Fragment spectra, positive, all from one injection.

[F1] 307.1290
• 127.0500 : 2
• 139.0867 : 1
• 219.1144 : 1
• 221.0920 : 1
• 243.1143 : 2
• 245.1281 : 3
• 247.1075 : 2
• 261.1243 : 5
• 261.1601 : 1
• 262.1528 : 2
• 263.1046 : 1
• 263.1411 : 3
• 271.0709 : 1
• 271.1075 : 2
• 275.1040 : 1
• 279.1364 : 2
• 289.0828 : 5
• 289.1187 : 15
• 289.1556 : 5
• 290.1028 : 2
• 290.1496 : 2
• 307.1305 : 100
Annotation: Composition C15H19N2O5+; not identified further. Retention 149 s.
Peak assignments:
  127.0500: C5H7N2O2+
  139.0867: C7H11N2O+
  221.0920: C11H13N2O3+ (loss of C4H6O2)
  245.1281: C14H17N2O2+ (loss of CH2O3)
  247.1075: C13H15N2O3+ (loss of C2H4O2)
  261.1243: C14H17N2O3+ (loss of CH2O2)
  271.1075: C15H15N2O3+ (loss of 2 H2O)
  289.1187: C15H17N2O4+ (loss of H2O)
  290.1028: C15H16NO5+ (loss of NH3)
  307.1305: precursor

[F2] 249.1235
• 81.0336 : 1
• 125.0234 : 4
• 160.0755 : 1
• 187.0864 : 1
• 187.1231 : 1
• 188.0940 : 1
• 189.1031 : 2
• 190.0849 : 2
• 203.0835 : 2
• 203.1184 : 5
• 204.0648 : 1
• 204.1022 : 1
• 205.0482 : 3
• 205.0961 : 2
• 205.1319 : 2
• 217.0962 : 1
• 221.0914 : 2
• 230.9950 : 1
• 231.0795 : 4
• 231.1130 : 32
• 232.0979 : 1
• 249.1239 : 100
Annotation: Composition C13H17N2O3+; not identified further. Retention 165 s.
Peak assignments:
  81.0336: C5H5O+
  125.0234: C6H5O3+
  160.0755: C10H10NO+ (loss of C3H7NO2)
  187.1231: C12H15N2+ (loss of CH2O3)
  189.1031: C11H13N2O+ (loss of C2H4O2)
  203.1184: C12H15N2O+ (loss of CH2O2)
  204.0648: C11H10NO3+ (loss of C2H7N)
  217.0962: C12H13N2O2+ (loss of CH4O)
  221.0914: C11H13N2O3+ (loss of C2H4)
  231.1130: C13H15N2O2+ (loss of H2O)
  249.1239: precursor

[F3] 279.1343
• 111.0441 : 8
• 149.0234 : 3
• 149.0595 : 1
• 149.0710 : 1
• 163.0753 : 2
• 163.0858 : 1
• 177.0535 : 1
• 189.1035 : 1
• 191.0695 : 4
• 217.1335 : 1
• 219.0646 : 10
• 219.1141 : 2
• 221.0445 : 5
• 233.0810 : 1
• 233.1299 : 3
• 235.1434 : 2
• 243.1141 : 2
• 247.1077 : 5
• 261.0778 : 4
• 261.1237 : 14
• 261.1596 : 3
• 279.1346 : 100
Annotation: Composition C14H19N2O4+; not identified further. Retention 182 s.
Peak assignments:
  111.0441: C6H7O2+
  149.0234: C8H5O3+
  149.0595: C9H9O2+
  149.0710: C8H9N2O+
  163.0753: C10H11O2+
  163.0858: C9H11N2O+
  191.0695: C11H11O3+ (loss of C3H8N2O)
  217.1335: C13H17N2O+ (loss of CH2O3)
  219.0646: C12H11O4+ (loss of C2H8N2)
  233.0810: C13H13O4+ (loss of CH6N2)
  235.1434: C13H19N2O2+ (loss of CO2)
  247.1077: C13H15N2O3+ (loss of CH4O)
  261.1237: C14H17N2O3+ (loss of H2O)
  279.1346: precursor

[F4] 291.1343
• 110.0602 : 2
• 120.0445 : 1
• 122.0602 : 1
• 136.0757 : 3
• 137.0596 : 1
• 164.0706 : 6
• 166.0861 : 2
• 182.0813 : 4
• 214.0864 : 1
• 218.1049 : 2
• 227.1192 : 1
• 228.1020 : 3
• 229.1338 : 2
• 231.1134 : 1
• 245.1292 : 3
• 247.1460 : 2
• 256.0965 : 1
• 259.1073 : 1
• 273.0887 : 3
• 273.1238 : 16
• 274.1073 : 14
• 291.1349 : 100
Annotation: Composition C15H19N2O4+; not identified further. Retention 180 s.
Peak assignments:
  110.0602: C6H8NO+
  120.0445: C7H6NO+
  122.0602: C7H8NO+
  136.0757: C8H10NO+
  137.0596: C8H9O2+
  164.0706: C9H10NO2+
  166.0861: C9H12NO2+
  182.0813: C9H12NO3+
  214.0864: C13H12NO2+ (loss of C2H7NO2)
  218.1049: C12H14N2O2+•
  228.1020: C14H14NO2+ (loss of CH5NO2)
  229.1338: C14H17N2O+ (loss of CH2O3)
  231.1134: C13H15N2O2+ (loss of C2H4O2)
  245.1292: C14H17N2O2+ (loss of CH2O2)
  256.0965: C15H14NO3+ (loss of H2O + NH3)
  259.1073: C14H15N2O3+ (loss of CH4O)
  273.1238: C15H17N2O3+ (loss of H2O)
  274.1073: C15H16NO4+ (loss of NH3)
  291.1349: precursor

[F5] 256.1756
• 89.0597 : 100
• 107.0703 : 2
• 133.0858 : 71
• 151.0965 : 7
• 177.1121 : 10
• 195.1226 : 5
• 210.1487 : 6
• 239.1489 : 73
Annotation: pentaethylene glycol, OCCOCCOCCOCCOCCO; C10H22O6, [M+NH4]+. No standard was run. Class: Organooxygen compounds. Retention 149 s.
Peak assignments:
  89.0597: C4H9O2+ (*CCOCCO)
  151.0965: C6H15O4+ (*OCCOCCOCCO)
  177.1121: C8H17O4+ (*CCOCCOCCOCCO)
  195.1226: C8H19O5+ (*OCCOCCOCCOCCO)
  239.1489: C10H23O6+ (loss of NH3)
Chance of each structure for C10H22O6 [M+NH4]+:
  pentaethylene glycol, OCCOCCOCCOCCOCCO: 0.91
  other: 0.09

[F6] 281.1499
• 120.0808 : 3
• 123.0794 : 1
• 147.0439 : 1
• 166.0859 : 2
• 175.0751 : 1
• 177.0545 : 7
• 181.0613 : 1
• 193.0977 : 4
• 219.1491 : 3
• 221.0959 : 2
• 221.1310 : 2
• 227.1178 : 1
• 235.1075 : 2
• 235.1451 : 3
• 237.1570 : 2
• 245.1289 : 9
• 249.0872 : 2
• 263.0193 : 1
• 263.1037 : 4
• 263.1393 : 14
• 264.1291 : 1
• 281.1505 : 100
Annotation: C14H21N2O4+; most likely C14H20N2O4 as [M+H]+. No structure assigned. Retention 168 s.
Peak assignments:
  120.0808: C8H10N+
  147.0439: C9H7O2+
  166.0859: C9H12NO2+
  175.0751: C11H11O2+
  177.0545: C10H9O3+
  181.0613: C8H9N2O3+
  193.0977: C10H13N2O2+ (loss of C4H8O2)
  219.1491: C13H19N2O+ (loss of CH2O3)
  227.1178: C14H15N2O+ (loss of 3 H2O)
  235.1075: C12H15N2O3+ (loss of C2H6O)
  235.1451: C13H19N2O2+ (loss of CH2O2)
  245.1289: C14H17N2O2+ (loss of 2 H2O)
  263.1393: C14H19N2O3+ (loss of H2O)
  281.1505: precursor
Chance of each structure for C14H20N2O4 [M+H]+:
  NCCCC(NC(Cc1ccccc1)C(=O)O)C(=O)O: 0.43
  other: 0.57

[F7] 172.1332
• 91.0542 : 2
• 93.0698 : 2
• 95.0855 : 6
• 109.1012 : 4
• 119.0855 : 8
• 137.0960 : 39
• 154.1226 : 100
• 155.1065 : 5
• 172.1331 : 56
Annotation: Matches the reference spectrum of gabapentin. Formula C9H17NO2, ion [M+H]+, structure NCC1(CC(=O)O)CCCCC1. Belongs to Organic acids and derivatives / Carboxylic acids and derivatives. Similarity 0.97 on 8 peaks. Retention 176 s.
Peak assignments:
  91.0542: C7H7+ (loss of C2H11NO2)
  93.0698: C7H9+ (loss of C2H9NO2)
  95.0855: C7H11+ (loss of C2H7NO2)
  109.1012: C8H13+ (loss of CH5NO2)
  119.0855: C9H11+ (loss of 2 H2O + NH3)
  137.0960: C9H13O+ (loss of H2O + NH3)
  154.1226: C9H16NO+ (loss of H2O)
  155.1065: C9H15O2+ (loss of NH3)
  172.1331: precursor

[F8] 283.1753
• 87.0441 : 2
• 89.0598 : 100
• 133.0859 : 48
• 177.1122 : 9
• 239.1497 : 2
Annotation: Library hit: Hexaethylene glycol; C12H26O7; [M+H]+; O(CCO)CCOCCOCCOCCOCCO. Class: Organic oxygen compounds > Organooxygen compounds. Retention 173 s.
Peak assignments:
  87.0441: C4H7O2+
  89.0598: C4H9O2+ (*CCOCCO)
  177.1122: C8H17O4+ (*CCOCCOCCOCCO)
  239.1497: C10H23O6+ (loss of C2H4O)

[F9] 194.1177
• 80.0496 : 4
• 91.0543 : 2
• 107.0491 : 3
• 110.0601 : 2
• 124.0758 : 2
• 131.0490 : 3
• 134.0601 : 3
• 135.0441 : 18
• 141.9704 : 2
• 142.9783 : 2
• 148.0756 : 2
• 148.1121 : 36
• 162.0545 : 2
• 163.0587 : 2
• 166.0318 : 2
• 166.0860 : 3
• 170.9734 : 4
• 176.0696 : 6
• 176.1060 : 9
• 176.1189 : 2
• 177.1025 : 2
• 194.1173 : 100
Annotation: C11H16NO2+; most likely C11H15NO2 as [M+H]+. No structure assigned. Class: Carboxylic acids and derivatives. Retention 136 s.
Peak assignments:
  80.0496: C5H6N+
  91.0543: C7H7+
  107.0491: C7H7O+ (loss of C4H9NO)
  110.0601: C6H8NO+ (loss of C5H8O)
  124.0758: C7H10NO+ (loss of C4H6O)
  131.0490: C9H7O+ (loss of C2H9NO)
  134.0601: C8H8NO+ (loss of C3H8O)
  135.0441: C8H7O2+ (loss of C3H9N)
  148.0756: C9H10NO+ (loss of C2H6O)
  148.1121: C10H14N+ (loss of CH2O2)
  166.0860: C9H12NO2+ (loss of C2H4)
  194.1173: precursor
Chance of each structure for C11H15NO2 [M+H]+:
  N,N-Dimethyl-phenylalanine, CN(C)C(Cc1ccccc1)C(=O)O: 0.35
  other: 0.65

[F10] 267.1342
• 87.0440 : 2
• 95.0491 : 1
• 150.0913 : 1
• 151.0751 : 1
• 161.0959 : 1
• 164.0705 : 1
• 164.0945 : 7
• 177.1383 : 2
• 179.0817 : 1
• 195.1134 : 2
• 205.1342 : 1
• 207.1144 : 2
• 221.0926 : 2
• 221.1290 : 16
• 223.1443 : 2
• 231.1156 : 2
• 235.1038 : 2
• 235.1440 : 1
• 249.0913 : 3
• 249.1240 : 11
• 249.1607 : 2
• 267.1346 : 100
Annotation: C13H19N2O4+; most likely C13H18N2O4 as [M+H]+. No structure assigned. Retention 148 s.
Peak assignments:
  87.0440: C4H7O2+
  95.0491: C6H7O+
  150.0913: C9H12NO+
  151.0751: C9H11O2+
  161.0959: C11H13O+
  164.0705: C9H10NO2+
  164.0945: C9H12N2O+•
  177.1383: C11H17N2+ (loss of C2H2O4)
  179.0817: C9H11N2O2+ (loss of C4H8O2)
  195.1134: C10H15N2O2+ (loss of C3H4O2)
  205.1342: C12H17N2O+ (loss of CH2O3)
  221.0926: C11H13N2O3+ (loss of C2H6O)
  221.1290: C12H17N2O2+ (loss of CH2O2)
  223.1443: C12H19N2O2+ (loss of CO2)
  249.1240: C13H17N2O3+ (loss of H2O)
  267.1346: precursor

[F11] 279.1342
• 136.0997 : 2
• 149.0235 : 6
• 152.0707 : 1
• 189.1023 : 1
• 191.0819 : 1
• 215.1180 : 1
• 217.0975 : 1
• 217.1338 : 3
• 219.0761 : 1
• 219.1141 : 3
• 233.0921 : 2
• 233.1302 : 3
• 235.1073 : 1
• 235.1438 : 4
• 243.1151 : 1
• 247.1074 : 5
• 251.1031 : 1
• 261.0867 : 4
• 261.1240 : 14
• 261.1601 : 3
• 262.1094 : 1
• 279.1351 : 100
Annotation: C14H19N2O4+; most likely C14H18N2O4 as [M+H]+. No structure assigned. Retention 174 s.
Peak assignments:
  136.0997: C8H12N2+•
  149.0235: C8H5O3+
  152.0707: C8H10NO2+
  189.1023: C11H13N2O+ (loss of C3H6O3)
  191.0819: C10H11N2O2+ (loss of C4H8O2)
  215.1180: C13H15N2O+ (loss of CH2O2 + H2O)
  217.0975: C12H13N2O2+ (loss of C2H6O2)
  217.1338: C13H17N2O+ (loss of CH2O3)
  219.0761: C11H11N2O3+ (loss of C3H8O)
  233.0921: C12H13N2O3+ (loss of C2H6O)
  235.1073: C12H15N2O3+ (loss of C2H4O)
  235.1438: C13H19N2O2+ (loss of CO2)
  247.1074: C13H15N2O3+ (loss of CH4O)
  251.1031: C12H15N2O4+ (loss of C2H4)
  261.1240: C14H17N2O3+ (loss of H2O)
  279.1351: precursor

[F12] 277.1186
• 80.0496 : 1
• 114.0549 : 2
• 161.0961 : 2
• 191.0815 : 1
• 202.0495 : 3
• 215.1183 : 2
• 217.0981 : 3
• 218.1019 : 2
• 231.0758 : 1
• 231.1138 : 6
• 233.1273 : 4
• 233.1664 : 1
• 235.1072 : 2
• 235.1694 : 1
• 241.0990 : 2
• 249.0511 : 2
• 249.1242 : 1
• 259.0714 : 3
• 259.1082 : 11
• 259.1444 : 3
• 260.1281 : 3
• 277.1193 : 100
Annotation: Composition C14H17N2O4+; not identified further. Retention 162 s.
Peak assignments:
  80.0496: C5H6N+
  114.0549: C5H8NO2+
  161.0961: C11H13O+
  191.0815: C10H11N2O2+ (loss of C4H6O2)
  202.0495: C11H8NO3+ (loss of C3H9NO)
  215.1183: C13H15N2O+ (loss of CH2O3)
  217.0981: C12H13N2O2+ (loss of C2H4O2)
  231.0758: C12H11N2O3+ (loss of C2H6O)
  235.1072: C12H15N2O3+ (loss of C2H2O)
  249.1242: C13H17N2O3+ (loss of CO)
  259.1082: C14H15N2O3+ (loss of H2O)
  277.1193: precursor

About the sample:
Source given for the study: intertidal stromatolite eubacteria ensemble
Mass spectrometer: Q Exactive
Preparation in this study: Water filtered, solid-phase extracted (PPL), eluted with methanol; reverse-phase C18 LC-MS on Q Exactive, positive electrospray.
This injection: material: pool water (dissolved organic matter); extract: methanol (100%); site: S4; setting: stromatolite barrage pool; method: C18 reverse phase, positive ESI, Q Exactive
Project: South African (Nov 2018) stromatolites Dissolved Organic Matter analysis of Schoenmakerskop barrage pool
